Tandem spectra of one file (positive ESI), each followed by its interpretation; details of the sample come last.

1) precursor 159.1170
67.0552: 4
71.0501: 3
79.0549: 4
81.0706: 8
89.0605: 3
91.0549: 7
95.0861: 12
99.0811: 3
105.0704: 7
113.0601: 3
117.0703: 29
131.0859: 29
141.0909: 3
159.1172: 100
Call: Composition C12H15+; not identified further. Estimated probability 0.97. Elutes at 12.9 min.
Annotated peaks: m/z 159.1172 C12H15+ (precursor) | m/z 131.0859 C10H11+ (C2H4 lost) | m/z 117.0703 C9H9+ (C3H6 lost) | m/z 105.0704 C8H9+ (C4H6 lost) | m/z 95.0861 C7H11+ (C5H4 lost) | m/z 91.0549 C7H7+ (C5H8 lost) | m/z 81.0706 C6H9+ (C6H6 lost) | m/z 79.0549 C6H7+ (C6H8 lost) | m/z 67.0552 C5H7+ (C7H8 lost)

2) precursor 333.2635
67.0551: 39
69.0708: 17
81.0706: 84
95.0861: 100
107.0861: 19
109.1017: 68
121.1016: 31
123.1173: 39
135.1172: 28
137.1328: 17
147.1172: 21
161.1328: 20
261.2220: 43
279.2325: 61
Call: Ion C18H37O5+, likely [M+H]+ of C18H36O5; structure open. Class: Fatty Acyls. Estimated probability 0.97. Elutes at 12.9 min.
Candidates for C18H36O5 [M+H]+, with the chance of each: CCCCCC(O)C(O)CC(O)CCCCCCCCC(=O)O (in silico) 5% | 9,10,13-trihydroxystearic acid, CCCCCC(O)CCC(O)C(O)CCCCCCCC(=O)O 4% | 9,12,13-trihydroxyoctadecanoic acid, CCCCCC(O)C(O)CCC(O)CCCCCCCC(=O)O (in silico) 3% | not listed 88%
Annotated peaks: m/z 279.2325 C18H31O2+ (3 H2O lost) | m/z 261.2220 C18H29O+ (H8O4 lost) | m/z 161.1328 C12H17+ | m/z 147.1172 C11H15+ | m/z 137.1328 C10H17+ | m/z 135.1172 C10H15+ | m/z 123.1173 C9H15+ | m/z 121.1016 C9H13+ | m/z 109.1017 C8H13+ | m/z 107.0861 C8H11+ | m/z 95.0861 C7H11+ | m/z 81.0706 C6H9+ | m/z 69.0708 C5H9+ | m/z 67.0551 C5H7+

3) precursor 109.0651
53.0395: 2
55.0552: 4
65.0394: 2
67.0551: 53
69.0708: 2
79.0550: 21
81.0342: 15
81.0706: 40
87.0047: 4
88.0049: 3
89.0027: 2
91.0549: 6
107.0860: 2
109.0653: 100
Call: Composition C7H9O+; not identified further. Estimated probability 1.00. Elutes at 12.7 min.
Annotated peaks: m/z 109.0653 C7H9O+ (precursor) | m/z 91.0549 C7H7+ (H2O lost) | m/z 81.0706 C6H9+ (CO lost) | m/z 81.0342 C5H5O+ (C2H4 lost) | m/z 79.0550 C6H7+ (CH2O lost) | m/z 67.0551 C5H7+ (C2H2O lost) | m/z 65.0394 C5H5+ (C2H4O lost) | m/z 55.0552 C4H7+ (C3H2O lost) | m/z 53.0395 C4H5+ (C3H4O lost)

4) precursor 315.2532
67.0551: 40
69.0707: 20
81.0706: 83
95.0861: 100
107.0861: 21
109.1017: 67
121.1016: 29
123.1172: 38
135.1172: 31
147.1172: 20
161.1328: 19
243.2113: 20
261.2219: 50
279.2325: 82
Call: Ion C18H35O4+, likely [M+H]+ of C18H34O4; structure open. Estimated probability 0.81. Elutes at 12.7 min.
Candidates for C18H34O4 [M+H]+, with the chance of each: 18-hydroxy-(9,10)-epoxy-octadecanoate, O=C(O)CCCCCCCC1OC1CCCCCCCCO 10% | not listed 90%
Annotated peaks: m/z 279.2325 C18H31O2+ (2 H2O lost) | m/z 261.2219 C18H29O+ (3 H2O lost) | m/z 243.2113 C18H27+ (H8O4 lost) | m/z 161.1328 C12H17+ | m/z 147.1172 C11H15+ | m/z 135.1172 C10H15+ | m/z 123.1172 C9H15+ | m/z 121.1016 C9H13+ | m/z 109.1017 C8H13+ | m/z 107.0861 C8H11+ | m/z 95.0861 C7H11+ | m/z 81.0706 C6H9+ | m/z 69.0707 C5H9+ | m/z 67.0551 C5H7+

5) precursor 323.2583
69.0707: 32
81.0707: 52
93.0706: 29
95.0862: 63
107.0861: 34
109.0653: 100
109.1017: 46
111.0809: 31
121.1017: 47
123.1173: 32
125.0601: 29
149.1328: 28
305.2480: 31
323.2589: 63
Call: Composition C20H35O3+; not identified further. Estimated probability 1.00. Elutes at 12.8 min.
Annotated peaks: m/z 323.2589 C20H35O3+ (precursor) | m/z 305.2480 C20H33O2+ (H2O lost) | m/z 149.1328 C11H17+ | m/z 125.0601 C7H9O2+ | m/z 123.1173 C9H15+ | m/z 121.1017 C9H13+ | m/z 111.0809 C7H11O+ | m/z 109.1017 C8H13+ | m/z 109.0653 C7H9O+ | m/z 107.0861 C8H11+ | m/z 95.0862 C7H11+ | m/z 93.0706 C7H9+ | m/z 81.0707 C6H9+ | m/z 69.0707 C5H9+

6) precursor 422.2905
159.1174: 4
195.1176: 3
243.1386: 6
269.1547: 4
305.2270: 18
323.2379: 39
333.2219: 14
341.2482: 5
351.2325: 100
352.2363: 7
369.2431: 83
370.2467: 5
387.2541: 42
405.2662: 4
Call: Composition C24H40NO5+; not identified further. Class: Steroids and steroid derivatives. Estimated probability 1.00. Elutes at 12.9 min.
Annotated peaks: m/z 387.2541 C24H35O4+ (H2O + NH3 lost) | m/z 369.2431 C24H33O3+ (2 H2O + NH3 lost) | m/z 351.2325 C24H31O2+ (H9NO3 lost) | m/z 341.2482 C23H33O2+ (CH7NO3 lost) | m/z 333.2219 C24H29O+ (H11NO4 lost) | m/z 323.2379 C23H31O+ (CH9NO4 lost) | m/z 305.2270 C23H29+ | m/z 159.1174 C12H15+

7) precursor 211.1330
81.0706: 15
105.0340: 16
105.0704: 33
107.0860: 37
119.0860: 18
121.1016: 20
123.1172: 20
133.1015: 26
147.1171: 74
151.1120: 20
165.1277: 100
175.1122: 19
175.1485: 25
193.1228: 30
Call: Composition C12H19O3+; not identified further. Estimated probability 1.00. Elutes at 13.0 min.
Annotated peaks: m/z 193.1228 C12H17O2+ (H2O lost) | m/z 175.1122 C12H15O+ (2 H2O lost) | m/z 165.1277 C11H17O+ (CH2O2 lost) | m/z 151.1120 C10H15O+ (C2H4O2 lost) | m/z 147.1171 C11H15+ (CH2O2 + H2O lost) | m/z 133.1015 C10H13+ (C2H6O3 lost) | m/z 123.1172 C9H15+ (C3H4O3 lost) | m/z 121.1016 C9H13+ (C3H6O3 lost) | m/z 119.0860 C9H11+ (C3H8O3 lost) | m/z 107.0860 C8H11+ | m/z 105.0704 C8H9+ | m/z 105.0340 C7H5O+ | m/z 81.0706 C6H9+

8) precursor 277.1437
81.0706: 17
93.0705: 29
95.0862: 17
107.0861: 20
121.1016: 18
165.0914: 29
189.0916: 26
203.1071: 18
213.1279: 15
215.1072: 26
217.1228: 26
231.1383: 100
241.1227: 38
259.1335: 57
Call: Composition C16H21O4+; not identified further. Estimated probability 0.99. Elutes at 12.9 min.
Annotated peaks: m/z 259.1335 C16H19O3+ (H2O lost) | m/z 241.1227 C16H17O2+ (2 H2O lost) | m/z 231.1383 C15H19O2+ (CH2O2 lost) | m/z 217.1228 C14H17O2+ (C2H4O2 lost) | m/z 215.1072 C14H15O2+ (C2H6O2 lost) | m/z 213.1279 C15H17O+ (CH2O2 + H2O lost) | m/z 203.1071 C13H15O2+ (C3H6O2 lost) | m/z 189.0916 C12H13O2+ (C4H8O2 lost) | m/z 165.0914 C10H13O2+ | m/z 121.1016 C9H13+ | m/z 107.0861 C8H11+ | m/z 95.0862 C7H11+ | m/z 93.0705 C7H9+ | m/z 81.0706 C6H9+

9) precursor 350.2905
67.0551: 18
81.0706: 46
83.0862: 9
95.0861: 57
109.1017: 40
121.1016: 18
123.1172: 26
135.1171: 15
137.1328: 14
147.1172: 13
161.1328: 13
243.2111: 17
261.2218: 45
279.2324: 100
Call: Ion C18H40NO5+, likely [M+NH4]+ of C18H36O5; structure open. Class: Fatty Acyls. Estimated probability 0.95. Elutes at 12.8 min.
Candidates for C18H36O5 [M+NH4]+, with the chance of each: Isophloionolic acid, O=C(O)CCCCCCCC(O)C(O)CCCCCCCCO 19% | not listed 81%
Annotated peaks: m/z 279.2324 C18H31O2+ (H9NO3 lost) | m/z 261.2218 C18H29O+ (H11NO4 lost) | m/z 161.1328 C12H17+ | m/z 147.1172 C11H15+ | m/z 137.1328 C10H17+ | m/z 135.1171 C10H15+ | m/z 123.1172 C9H15+ | m/z 121.1016 C9H13+ | m/z 109.1017 C8H13+ | m/z 95.0861 C7H11+ | m/z 83.0862 C6H11+ | m/z 81.0706 C6H9+ | m/z 67.0551 C5H7+

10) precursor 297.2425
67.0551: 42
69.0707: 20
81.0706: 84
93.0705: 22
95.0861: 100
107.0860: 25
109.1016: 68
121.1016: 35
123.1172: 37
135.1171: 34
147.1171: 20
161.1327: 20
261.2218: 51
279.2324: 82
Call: Composition C18H33O3+; not identified further. Estimated probability 1.00. Elutes at 12.7 min.
Annotated peaks: m/z 279.2324 C18H31O2+ (H2O lost) | m/z 261.2218 C18H29O+ (2 H2O lost) | m/z 161.1327 C12H17+ | m/z 147.1171 C11H15+ | m/z 135.1171 C10H15+ | m/z 123.1172 C9H15+ | m/z 121.1016 C9H13+ | m/z 109.1016 C8H13+ | m/z 107.0860 C8H11+ | m/z 95.0861 C7H11+ | m/z 93.0705 C7H9+ | m/z 81.0706 C6H9+ | m/z 69.0707 C5H9+ | m/z 67.0551 C5H7+

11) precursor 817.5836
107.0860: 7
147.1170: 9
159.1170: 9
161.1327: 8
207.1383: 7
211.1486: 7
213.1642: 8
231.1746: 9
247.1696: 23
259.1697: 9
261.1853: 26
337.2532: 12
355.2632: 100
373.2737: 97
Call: Composition C48H81O10+; not identified further. Class: Steroids and steroid derivatives. Estimated probability 1.00. Elutes at 12.8 min.
Candidates for C24H40O5 [2M+H]+, with the chance of each: cholic acid, CC(CCC(=O)O)C1CCC2C3C(O)CC4CC(O)CCC4(C)C3CC(O)C12C 30% | not listed 70%
Annotated peaks: m/z 373.2737 C24H37O3+ | m/z 355.2632 C24H35O2+ | m/z 337.2532 C24H33O+ | m/z 261.1853 C17H25O2+ | m/z 259.1697 C17H23O2+ | m/z 247.1696 C16H23O2+ | m/z 231.1746 C16H23O+ | m/z 213.1642 C16H21+ | m/z 211.1486 C16H19+ | m/z 207.1383 C13H19O2+ | m/z 161.1327 C12H17+ | m/z 159.1170 C12H15+ | m/z 147.1170 C11H15+ | m/z 107.0860 C8H11+

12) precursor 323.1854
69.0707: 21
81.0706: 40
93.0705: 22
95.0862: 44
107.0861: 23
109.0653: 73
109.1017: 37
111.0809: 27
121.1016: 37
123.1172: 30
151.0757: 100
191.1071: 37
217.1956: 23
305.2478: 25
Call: Composition C18H27O5+; not identified further. Estimated probability 0.98. Elutes at 12.8 min.
Annotated peaks: m/z 217.1956 C16H25+ | m/z 191.1071 C12H15O2+ | m/z 151.0757 C9H11O2+ | m/z 123.1172 C9H15+ | m/z 121.1016 C9H13+ | m/z 111.0809 C7H11O+ | m/z 109.1017 C8H13+ | m/z 109.0653 C7H9O+ | m/z 107.0861 C8H11+ | m/z 95.0862 C7H11+ | m/z 93.0705 C7H9+ | m/z 81.0706 C6H9+ | m/z 69.0707 C5H9+

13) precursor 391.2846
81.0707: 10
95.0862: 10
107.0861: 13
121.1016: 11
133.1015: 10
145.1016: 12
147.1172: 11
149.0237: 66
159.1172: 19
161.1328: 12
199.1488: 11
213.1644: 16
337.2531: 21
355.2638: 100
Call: Composition C24H39O4+; not identified further. Class: Steroids and steroid derivatives. Estimated probability 1.00. Elutes at 13.0 min.
Annotated peaks: m/z 355.2638 C24H35O2+ (2 H2O lost) | m/z 337.2531 C24H33O+ (3 H2O lost) | m/z 213.1644 C16H21+ | m/z 199.1488 C15H19+ | m/z 161.1328 C12H17+ | m/z 159.1172 C12H15+ | m/z 149.0237 C8H5O3+ | m/z 147.1172 C11H15+ | m/z 145.1016 C11H13+ | m/z 133.1015 C10H13+ | m/z 121.1016 C9H13+ | m/z 107.0861 C8H11+ | m/z 95.0862 C7H11+ | m/z 81.0707 C6H9+

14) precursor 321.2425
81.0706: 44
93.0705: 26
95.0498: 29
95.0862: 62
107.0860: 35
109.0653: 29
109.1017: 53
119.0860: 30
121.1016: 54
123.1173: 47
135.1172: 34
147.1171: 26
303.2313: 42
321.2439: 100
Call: Composition C20H33O3+; not identified further. Estimated probability 1.00. Elutes at 12.8 min.
Annotated peaks: m/z 321.2439 C20H33O3+ (precursor) | m/z 147.1171 C11H15+ | m/z 135.1172 C10H15+ | m/z 123.1173 C9H15+ | m/z 121.1016 C9H13+ | m/z 119.0860 C9H11+ | m/z 109.1017 C8H13+ | m/z 109.0653 C7H9O+ | m/z 107.0860 C8H11+ | m/z 95.0862 C7H11+ | m/z 95.0498 C6H7O+ | m/z 93.0705 C7H9+ | m/z 81.0706 C6H9+

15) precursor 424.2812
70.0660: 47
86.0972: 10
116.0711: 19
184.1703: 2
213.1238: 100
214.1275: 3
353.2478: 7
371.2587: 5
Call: Ion C22H38N3O5+, likely [M+H]+ of C22H37N3O5; structure open. Class: Polypeptides. Estimated probability 0.99. Elutes at 12.9 min.
Annotated peaks: m/z 213.1238 C10H17N2O3+ | m/z 116.0711 C5H10NO2+ | m/z 86.0972 C5H12N+ | m/z 70.0660 C4H8N+

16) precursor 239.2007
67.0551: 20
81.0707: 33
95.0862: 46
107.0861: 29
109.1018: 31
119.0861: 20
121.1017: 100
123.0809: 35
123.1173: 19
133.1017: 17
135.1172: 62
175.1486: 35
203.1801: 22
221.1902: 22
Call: Ion C15H27O2+, likely [M+H]+ of C15H26O2; structure open. Estimated probability 0.75. Elutes at 12.8 min.
Annotated peaks: m/z 221.1902 C15H25O+ (H2O lost) | m/z 203.1801 C15H23+ (2 H2O lost) | m/z 175.1486 C13H19+ (C2H8O2 lost) | m/z 135.1172 C10H15+ | m/z 123.1173 C9H15+ | m/z 123.0809 C8H11O+ | m/z 121.1017 C9H13+ | m/z 119.0861 C9H11+ | m/z 109.1018 C8H13+ | m/z 107.0861 C8H11+ | m/z 95.0862 C7H11+ | m/z 81.0707 C6H9+ | m/z 67.0551 C5H7+

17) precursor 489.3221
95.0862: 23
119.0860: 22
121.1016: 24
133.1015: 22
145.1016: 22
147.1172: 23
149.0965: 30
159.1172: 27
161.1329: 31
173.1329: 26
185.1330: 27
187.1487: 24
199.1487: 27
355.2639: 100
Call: Tentative composition C29H45O6+. Estimated probability 0.81. Elutes at 12.9 min.
Annotated peaks: m/z 355.2639 C24H35O2+ | m/z 199.1487 C15H19+ | m/z 187.1487 C14H19+ | m/z 185.1330 C14H17+ | m/z 173.1329 C13H17+ | m/z 161.1329 C12H17+ | m/z 159.1172 C12H15+ | m/z 149.0965 C10H13O+ | m/z 147.1172 C11H15+ | m/z 145.1016 C11H13+ | m/z 133.1015 C10H13+ | m/z 121.1016 C9H13+ | m/z 119.0860 C9H11+ | m/z 95.0862 C7H11+

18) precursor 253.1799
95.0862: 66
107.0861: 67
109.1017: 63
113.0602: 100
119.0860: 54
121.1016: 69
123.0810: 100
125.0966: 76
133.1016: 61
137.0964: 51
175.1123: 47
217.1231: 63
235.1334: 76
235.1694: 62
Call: Ion C15H25O3+, likely [M+H]+ of C15H24O3; structure open. Estimated probability 0.90. Elutes at 12.9 min.
Annotated peaks: m/z 235.1694 C15H23O2+ (H2O lost) | m/z 175.1123 C12H15O+ (C3H10O2 lost) | m/z 137.0964 C9H13O+ | m/z 133.1016 C10H13+ | m/z 125.0966 C8H13O+ | m/z 123.0810 C8H11O+ | m/z 121.1016 C9H13+ | m/z 119.0860 C9H11+ | m/z 113.0602 C6H9O2+ | m/z 109.1017 C8H13+ | m/z 107.0861 C8H11+ | m/z 95.0862 C7H11+

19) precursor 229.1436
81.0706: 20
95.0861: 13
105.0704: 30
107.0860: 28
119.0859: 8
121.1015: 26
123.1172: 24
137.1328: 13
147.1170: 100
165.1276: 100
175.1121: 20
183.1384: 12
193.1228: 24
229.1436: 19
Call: C12H20O4, [M+H]+: FA 12:2;O2 or an isomer (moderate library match). Class: fatty acid. Elutes at 12.9 min.
Annotated peaks: m/z 229.1436 C12H21O4+ (precursor) | m/z 193.1228 C12H17O2+ (2 H2O lost) | m/z 183.1384 C11H19O2+ (CH2O2 lost) | m/z 175.1121 C12H15O+ (3 H2O lost) | m/z 165.1276 C11H17O+ (CH2O2 + H2O lost) | m/z 147.1170 C11H15+ (CH6O4 lost) | m/z 137.1328 C10H17+ (C2H4O4 lost) | m/z 123.1172 C9H15+ | m/z 121.1015 C9H13+ | m/z 119.0859 C9H11+ | m/z 107.0860 C8H11+ | m/z 105.0704 C8H9+ | m/z 95.0861 C7H11+ | m/z 81.0706 C6H9+

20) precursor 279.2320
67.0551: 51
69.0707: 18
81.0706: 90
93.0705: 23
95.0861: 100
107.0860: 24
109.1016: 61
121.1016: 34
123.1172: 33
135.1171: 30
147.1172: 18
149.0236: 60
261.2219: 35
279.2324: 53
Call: Composition C18H31O2+; not identified further. Class: Fatty Acyls. Estimated probability 1.00. Elutes at 12.7 min.
Annotated peaks: m/z 279.2324 C18H31O2+ (precursor) | m/z 261.2219 C18H29O+ (H2O lost) | m/z 147.1172 C11H15+ | m/z 135.1171 C10H15+ | m/z 123.1172 C9H15+ | m/z 121.1016 C9H13+ | m/z 109.1016 C8H13+ | m/z 107.0860 C8H11+ | m/z 95.0861 C7H11+ | m/z 93.0705 C7H9+ | m/z 81.0706 C6H9+ | m/z 69.0707 C5H9+ | m/z 67.0551 C5H7+

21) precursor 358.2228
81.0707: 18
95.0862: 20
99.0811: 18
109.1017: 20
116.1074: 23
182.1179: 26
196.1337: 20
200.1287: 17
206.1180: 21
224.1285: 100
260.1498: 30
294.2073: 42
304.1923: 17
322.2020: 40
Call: Composition C18H32NO6+; not identified further. Estimated probability 0.96. Elutes at 13.0 min.
Annotated peaks: m/z 322.2020 C18H28NO4+ (2 H2O lost) | m/z 304.1923 C18H26NO3+ (3 H2O lost) | m/z 294.2073 C17H28NO3+ (CH2O2 + H2O lost) | m/z 260.1498 C12H22NO5+ (C6H10O lost) | m/z 224.1285 C12H18NO3+ | m/z 200.1287 C10H18NO3+ | m/z 196.1337 C11H18NO2+ | m/z 182.1179 C10H16NO2+ | m/z 116.1074 C6H14NO+ | m/z 109.1017 C8H13+ | m/z 99.0811 C6H11O+ | m/z 95.0862 C7H11+ | m/z 81.0707 C6H9+

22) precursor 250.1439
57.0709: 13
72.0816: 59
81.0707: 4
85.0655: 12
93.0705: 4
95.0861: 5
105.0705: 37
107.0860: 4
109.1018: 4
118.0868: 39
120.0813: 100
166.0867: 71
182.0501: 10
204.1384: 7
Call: Composition C14H20NO3+; not identified further. Class: Carboxylic acids and derivatives. Estimated probability 1.00. Elutes at 12.8 min.
Annotated peaks: m/z 204.1384 C13H18NO+ (CH2O2 lost) | m/z 166.0867 C9H12NO2+ (C5H8O lost) | m/z 120.0813 C8H10N+ | m/z 118.0868 C5H12NO2+ | m/z 109.1018 C8H13+ | m/z 107.0860 C8H11+ | m/z 105.0705 C8H9+ | m/z 95.0861 C7H11+ | m/z 93.0705 C7H9+ | m/z 85.0655 C5H9O+ | m/z 81.0707 C6H9+ | m/z 72.0816 C4H10N+ | m/z 57.0709 C4H9+

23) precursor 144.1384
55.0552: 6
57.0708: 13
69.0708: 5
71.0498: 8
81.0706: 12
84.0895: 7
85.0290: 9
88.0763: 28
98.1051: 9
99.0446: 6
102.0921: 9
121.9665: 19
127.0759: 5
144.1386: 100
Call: Ion C8H18NO+, likely [M+H]+ of C8H17NO; structure open. Estimated probability 0.94. Elutes at 13.0 min.
Candidates for C8H17NO [M+H]+, with the chance of each: Octanamide, CCCCCCCC(N)=O 38% | not listed 62%
Annotated peaks: m/z 144.1386 C8H18NO+ (precursor) | m/z 102.0921 C5H12NO+ (C3H6 lost) | m/z 88.0763 C4H10NO+ (C4H8 lost) | m/z 81.0706 C6H9+ (C2H9NO lost) | m/z 71.0498 C4H7O+ (C4H11N lost) | m/z 69.0708 C5H9+ (C3H9NO lost) | m/z 57.0708 C4H9+ (C4H9NO lost) | m/z 55.0552 C4H7+ (C4H11NO lost)

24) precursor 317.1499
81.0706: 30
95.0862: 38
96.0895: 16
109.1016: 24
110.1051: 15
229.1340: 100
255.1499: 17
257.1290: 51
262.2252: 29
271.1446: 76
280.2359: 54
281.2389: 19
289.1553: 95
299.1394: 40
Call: Composition C17H21N2O4+; not identified further. Estimated probability 0.98. Elutes at 12.8 min.
Annotated peaks: m/z 299.1394 C17H19N2O3+ (H2O lost) | m/z 289.1553 C16H21N2O3+ (CO lost) | m/z 271.1446 C16H19N2O2+ (CH2O2 lost) | m/z 257.1290 C15H17N2O2+ (C2H4O2 lost) | m/z 255.1499 C16H19N2O+ (CH2O3 lost) | m/z 229.1340 C14H17N2O+ (C3H4O3 lost) | m/z 109.1016 C8H13+ | m/z 95.0862 C7H11+ | m/z 81.0706 C6H9+

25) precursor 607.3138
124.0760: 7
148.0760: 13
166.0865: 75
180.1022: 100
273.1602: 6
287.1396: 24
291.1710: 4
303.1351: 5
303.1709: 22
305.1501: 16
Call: Composition C33H43N4O7+; not identified further. Class: Tetrapyrroles and derivatives. Estimated probability 0.97. Elutes at 12.8 min.
Annotated peaks: m/z 305.1501 C16H21N2O4+ | m/z 303.1709 C17H23N2O3+ | m/z 303.1351 C16H19N2O4+ | m/z 291.1710 C16H23N2O3+ | m/z 287.1396 C16H19N2O3+ | m/z 273.1602 C16H21N2O2+ | m/z 180.1022 C10H14NO2+ | m/z 166.0865 C9H12NO2+ | m/z 148.0760 C9H10NO+ | m/z 124.0760 C7H10NO+

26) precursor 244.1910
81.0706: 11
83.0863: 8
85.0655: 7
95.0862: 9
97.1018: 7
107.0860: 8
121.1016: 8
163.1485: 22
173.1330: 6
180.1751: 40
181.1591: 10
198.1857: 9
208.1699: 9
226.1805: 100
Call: Ion C13H26NO3+, likely [M+H]+ of C13H25NO3; structure open. Class: Fatty Acyls. Estimated probability 0.98. Elutes at 12.9 min.
Candidates for C13H25NO3 [M+H]+, with the chance of each: 13-amino-13-oxotridecanoic acid, NC(=O)CCCCCCCCCCCC(=O)O (in silico) 21% | not listed 79%
Annotated peaks: m/z 226.1805 C13H24NO2+ (H2O lost) | m/z 208.1699 C13H22NO+ (2 H2O lost) | m/z 198.1857 C12H24NO+ (CH2O2 lost) | m/z 181.1591 C12H21O+ (CH5NO2 lost) | m/z 180.1751 C12H22N+ (CH2O2 + H2O lost) | m/z 173.1330 C13H17+ (H9NO3 lost) | m/z 163.1485 C12H19+ (CH7NO3 lost) | m/z 121.1016 C9H13+ | m/z 107.0860 C8H11+ | m/z 97.1018 C7H13+ | m/z 95.0862 C7H11+ | m/z 85.0655 C5H9O+ | m/z 83.0863 C6H11+ | m/z 81.0706 C6H9+

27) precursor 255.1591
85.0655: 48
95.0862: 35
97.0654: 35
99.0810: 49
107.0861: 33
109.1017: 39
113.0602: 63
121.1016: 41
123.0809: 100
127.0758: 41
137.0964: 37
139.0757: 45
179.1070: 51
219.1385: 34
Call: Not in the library, but it fragments like 7-methylidene-10-oxo-4-propan-2-ylundec-5-enoic acid (C=C(C=CC(CCC(=O)O)C(C)C)CCC(C)=O) offset by +1.9793 = +O -CH2. Ion C14H23O4+, neutral C14H22O4. The scaffold is a hypothesis. Elutes at 12.8 min.
Annotated peaks: m/z 219.1385 C14H19O2+ (2 H2O lost) | m/z 179.1070 C11H15O2+ (C3H8O2 lost) | m/z 139.0757 C8H11O2+ | m/z 137.0964 C9H13O+ | m/z 127.0758 C7H11O2+ | m/z 123.0809 C8H11O+ | m/z 121.1016 C9H13+ | m/z 113.0602 C6H9O2+ | m/z 109.1017 C8H13+ | m/z 107.0861 C8H11+ | m/z 97.0654 C6H9O+ | m/z 95.0862 C7H11+ | m/z 85.0655 C5H9O+

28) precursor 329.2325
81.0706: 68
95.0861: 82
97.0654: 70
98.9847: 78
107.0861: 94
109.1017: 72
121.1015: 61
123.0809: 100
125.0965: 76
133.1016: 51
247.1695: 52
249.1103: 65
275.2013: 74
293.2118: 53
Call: Composition C18H33O5+; not identified further. Estimated probability 0.95. Elutes at 13.0 min.
Annotated peaks: m/z 293.2118 C18H29O3+ (2 H2O lost) | m/z 275.2013 C18H27O2+ (3 H2O lost) | m/z 247.1695 C16H23O2+ (C2H10O3 lost) | m/z 133.1016 C10H13+ | m/z 125.0965 C8H13O+ | m/z 123.0809 C8H11O+ | m/z 121.1015 C9H13+ | m/z 109.1017 C8H13+ | m/z 107.0861 C8H11+ | m/z 97.0654 C6H9O+ | m/z 95.0861 C7H11+ | m/z 81.0706 C6H9+

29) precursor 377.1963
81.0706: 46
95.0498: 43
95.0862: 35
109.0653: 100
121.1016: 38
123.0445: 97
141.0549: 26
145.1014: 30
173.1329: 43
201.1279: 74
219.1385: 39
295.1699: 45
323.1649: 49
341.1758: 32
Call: Composition C21H29O6+; not identified further. Estimated probability 1.00. Elutes at 12.8 min.
Annotated peaks: m/z 341.1758 C21H25O4+ (2 H2O lost) | m/z 323.1649 C21H23O3+ (3 H2O lost) | m/z 295.1699 C20H23O2+ (CH6O4 lost) | m/z 219.1385 C14H19O2+ | m/z 201.1279 C14H17O+ | m/z 173.1329 C13H17+ | m/z 145.1014 C11H13+ | m/z 141.0549 C7H9O3+ | m/z 123.0445 C7H7O2+ | m/z 121.1016 C9H13+ | m/z 109.0653 C7H9O+ | m/z 95.0862 C7H11+ | m/z 95.0498 C6H7O+ | m/z 81.0706 C6H9+

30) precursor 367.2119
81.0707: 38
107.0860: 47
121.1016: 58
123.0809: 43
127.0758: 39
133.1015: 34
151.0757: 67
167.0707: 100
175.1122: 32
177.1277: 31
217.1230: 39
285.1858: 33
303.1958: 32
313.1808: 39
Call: Composition C20H31O6+; not identified further. Estimated probability 0.99. Elutes at 12.8 min.
Annotated peaks: m/z 313.1808 C20H25O3+ (3 H2O lost) | m/z 303.1958 C19H27O3+ (CH2O2 + H2O lost) | m/z 285.1858 C19H25O2+ (CH6O4 lost) | m/z 217.1230 C14H17O2+ | m/z 177.1277 C12H17O+ | m/z 175.1122 C12H15O+ | m/z 167.0707 C9H11O3+ | m/z 151.0757 C9H11O2+ | m/z 133.1015 C10H13+ | m/z 127.0758 C7H11O2+ | m/z 123.0809 C8H11O+ | m/z 121.1016 C9H13+ | m/z 107.0860 C8H11+ | m/z 81.0707 C6H9+

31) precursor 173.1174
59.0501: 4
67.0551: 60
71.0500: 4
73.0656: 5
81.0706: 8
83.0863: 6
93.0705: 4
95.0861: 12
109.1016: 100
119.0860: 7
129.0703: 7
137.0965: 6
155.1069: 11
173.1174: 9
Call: Level 3: related to FA 9:2, with +H2O (+18.0106 Da). Ion formula C9H17O3+. Most simply water added: a hydrated form, or a less dehydrated ion of the same compound, position undetermined. The link is tentative. Elutes at 12.9 min.
Annotated peaks: m/z 173.1174 C9H17O3+ (precursor) | m/z 155.1069 C9H15O2+ (H2O lost) | m/z 137.0965 C9H13O+ (2 H2O lost) | m/z 119.0860 C9H11+ (3 H2O lost) | m/z 109.1016 C8H13+ (CH2O2 + H2O lost) | m/z 95.0861 C7H11+ (C2H6O3 lost) | m/z 93.0705 C7H9+ (C2H8O3 lost) | m/z 83.0863 C6H11+ (C3H6O3 lost) | m/z 81.0706 C6H9+ (C3H8O3 lost) | m/z 73.0656 C4H9O+ | m/z 71.0500 C4H7O+ | m/z 67.0551 C5H7+ | m/z 59.0501 C3H7O+

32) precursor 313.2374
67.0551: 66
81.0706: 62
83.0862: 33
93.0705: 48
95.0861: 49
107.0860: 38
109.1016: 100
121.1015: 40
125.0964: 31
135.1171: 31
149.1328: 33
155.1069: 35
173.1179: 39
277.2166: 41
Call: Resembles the [M+H]+ spectrum of FA 18:2;O (m/z 297.2424); the precursor differs by +O. Likely C18H32O4, observed as [M+H]+. Suggests an extra oxygen (hydroxylated or oxidized form). The formula is firmer than the structure. Elutes at 13.0 min.
Annotated peaks: m/z 277.2166 C18H29O2+ (2 H2O lost) | m/z 155.1069 C9H15O2+ | m/z 149.1328 C11H17+ | m/z 135.1171 C10H15+ | m/z 125.0964 C8H13O+ | m/z 121.1015 C9H13+ | m/z 109.1016 C8H13+ | m/z 107.0860 C8H11+ | m/z 95.0861 C7H11+ | m/z 93.0705 C7H9+ | m/z 83.0862 C6H11+ | m/z 81.0706 C6H9+ | m/z 67.0551 C5H7+

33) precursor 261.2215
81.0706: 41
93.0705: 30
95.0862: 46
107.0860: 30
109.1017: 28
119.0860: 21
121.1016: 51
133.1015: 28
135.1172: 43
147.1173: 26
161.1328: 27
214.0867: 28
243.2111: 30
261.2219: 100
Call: Composition C18H29O+; not identified further. Estimated probability 1.00. Elutes at 12.8 min.
Annotated peaks: m/z 261.2219 C18H29O+ (precursor) | m/z 243.2111 C18H27+ (H2O lost) | m/z 161.1328 C12H17+ | m/z 147.1173 C11H15+ | m/z 135.1172 C10H15+ | m/z 133.1015 C10H13+ | m/z 121.1016 C9H13+ | m/z 119.0860 C9H11+ | m/z 109.1017 C8H13+ | m/z 107.0860 C8H11+ | m/z 95.0862 C7H11+ | m/z 93.0705 C7H9+ | m/z 81.0706 C6H9+

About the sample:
Sample origin: Mus musculus
Instrument: Q-Exactive
Study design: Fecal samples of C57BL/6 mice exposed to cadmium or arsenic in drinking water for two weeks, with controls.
Time: 2 weeks exposure
Strain: C57BL/6
Material: feces
Method: nanoLC Q-Exactive positive DDA
Medium: drinking water
Study: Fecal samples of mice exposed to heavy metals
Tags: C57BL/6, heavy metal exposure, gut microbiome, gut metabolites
